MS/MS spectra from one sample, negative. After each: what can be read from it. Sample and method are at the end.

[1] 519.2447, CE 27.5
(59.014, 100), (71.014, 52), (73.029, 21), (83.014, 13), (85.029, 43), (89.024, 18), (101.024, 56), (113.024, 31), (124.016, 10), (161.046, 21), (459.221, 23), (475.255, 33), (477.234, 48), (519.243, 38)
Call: Level 3: related to the [M+HCOO]- ion of a known compound, CC1(C)C2CCC(COC3OC(COC4OCC(O)(CO)C4O)C(O)C(O)C3O)C1C2, with +C2H2 (+26.0157 Da). Ion C24H39O12-, neutral C23H38O10. The scaffold is a hypothesis.
Assigned peaks: 59.014 C2H3O2-; 71.014 C3H3O2-; 73.029 C3H5O2-; 83.014 C4H3O2-; 85.029 C4H5O2-; 89.024 C3H5O3-; 101.024 C4H5O3-; 113.024 C5H5O3-; 161.046 C6H9O5-; 519.243 precursor

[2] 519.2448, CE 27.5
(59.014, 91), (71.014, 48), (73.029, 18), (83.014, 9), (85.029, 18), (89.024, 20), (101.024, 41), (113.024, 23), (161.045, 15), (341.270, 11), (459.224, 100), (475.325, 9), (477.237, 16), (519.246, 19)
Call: Ion formula C24H39O12-; adduct and structure open. Estimated probability 1.00.
Assigned peaks: 59.014 C2H3O2-; 71.014 C3H3O2-; 73.029 C3H5O2-; 83.014 C4H3O2-; 85.029 C4H5O2-; 89.024 C3H5O3-; 101.024 C4H5O3-; 113.024 C5H5O3-; 161.045 C6H9O5-; 341.270 C20H37O4-; 459.224 C22H35O10- (C2H4O2 lost); 519.246 precursor

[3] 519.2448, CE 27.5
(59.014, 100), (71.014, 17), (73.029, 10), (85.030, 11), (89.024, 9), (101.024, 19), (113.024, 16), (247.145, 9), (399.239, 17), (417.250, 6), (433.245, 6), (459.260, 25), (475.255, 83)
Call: Ion formula C24H39O12-; adduct and structure open. Estimated probability 0.99.
Assigned peaks: 59.014 C2H3O2-; 71.014 C3H3O2-; 73.029 C3H5O2-; 85.030 C4H5O2-; 89.024 C3H5O3-; 101.024 C4H5O3-; 113.024 C5H5O3-; 399.239 C21H35O7-; 417.250 C21H37O8-; 433.245 C21H37O9- (C3H2O3 lost); 475.255 C23H39O10- (CO2 lost)

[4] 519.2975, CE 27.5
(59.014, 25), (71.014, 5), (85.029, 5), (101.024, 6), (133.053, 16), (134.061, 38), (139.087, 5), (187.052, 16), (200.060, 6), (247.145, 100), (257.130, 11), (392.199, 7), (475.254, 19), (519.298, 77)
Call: Likely formula C30H40N4O4 ([M-H]-, ion C30H39N4O4-). Estimated probability 0.99.
Assigned peaks: 59.014 C2H3O2-; 71.014 C3H3O2-; 85.029 C4H5O2-; 101.024 C4H5O3-; 133.053 C6H5N4-; 134.061 C8H8NO-; 139.087 C7H11N2O-; 187.052 C10H7N2O2-; 247.145 C14H19N2O2-; 257.130 C15H17N2O2-; 392.199 C23H26N3O3-; 519.298 precursor

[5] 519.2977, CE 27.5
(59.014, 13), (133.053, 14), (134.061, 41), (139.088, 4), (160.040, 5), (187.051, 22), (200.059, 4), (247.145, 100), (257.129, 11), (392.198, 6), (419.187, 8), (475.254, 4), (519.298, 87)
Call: Likely formula C30H40N4O4 ([M-H]-, ion C30H39N4O4-). Estimated probability 0.99.
Assigned peaks: 59.014 C2H3O2-; 133.053 C8H7NO-•; 134.061 C8H8NO-; 139.088 C7H11N2O-; 160.040 C9H6NO2-; 187.051 C10H7N2O2-; 247.145 C14H19N2O2-; 257.129 C15H17N2O2-; 392.198 C23H26N3O3-; 519.298 precursor

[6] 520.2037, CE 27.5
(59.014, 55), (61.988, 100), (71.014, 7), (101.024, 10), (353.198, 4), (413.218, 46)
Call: Level 4: C22H34NO13-.
Assigned peaks: 59.014 C2H3O2-; 71.014 C3H3O2-; 101.024 C4H5O3-; 413.218 C21H33O8-

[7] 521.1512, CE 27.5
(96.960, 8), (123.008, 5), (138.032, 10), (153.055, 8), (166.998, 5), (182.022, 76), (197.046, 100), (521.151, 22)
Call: Ion formula C21H29O15-; adduct and structure open. Likely class: Tannins. Estimated probability 0.99.
Assigned peaks: 138.032 C7H6O3-•; 153.055 C8H9O3-; 182.022 C8H6O5-•; 197.046 C9H9O5-; 521.151 precursor

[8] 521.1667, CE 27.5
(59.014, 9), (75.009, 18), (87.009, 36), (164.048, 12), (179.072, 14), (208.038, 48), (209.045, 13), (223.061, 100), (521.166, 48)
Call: Ion formula C25H29O12-; adduct and structure open. Estimated probability 0.90.
Assigned peaks: 59.014 C2H3O2-; 75.009 C2H3O3-; 87.009 C3H3O3-; 164.048 C9H8O3-•; 179.072 C10H11O3-; 208.038 C10H8O5-•; 209.045 C10H9O5-; 223.061 C11H11O5-; 521.166 precursor

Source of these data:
Source given for the study: Selaginella moellendorffii
Acquired on: Q Exactive
Title: Reference metabolome of Selaginella moellendorffii, several tissues, redundant spectra removed
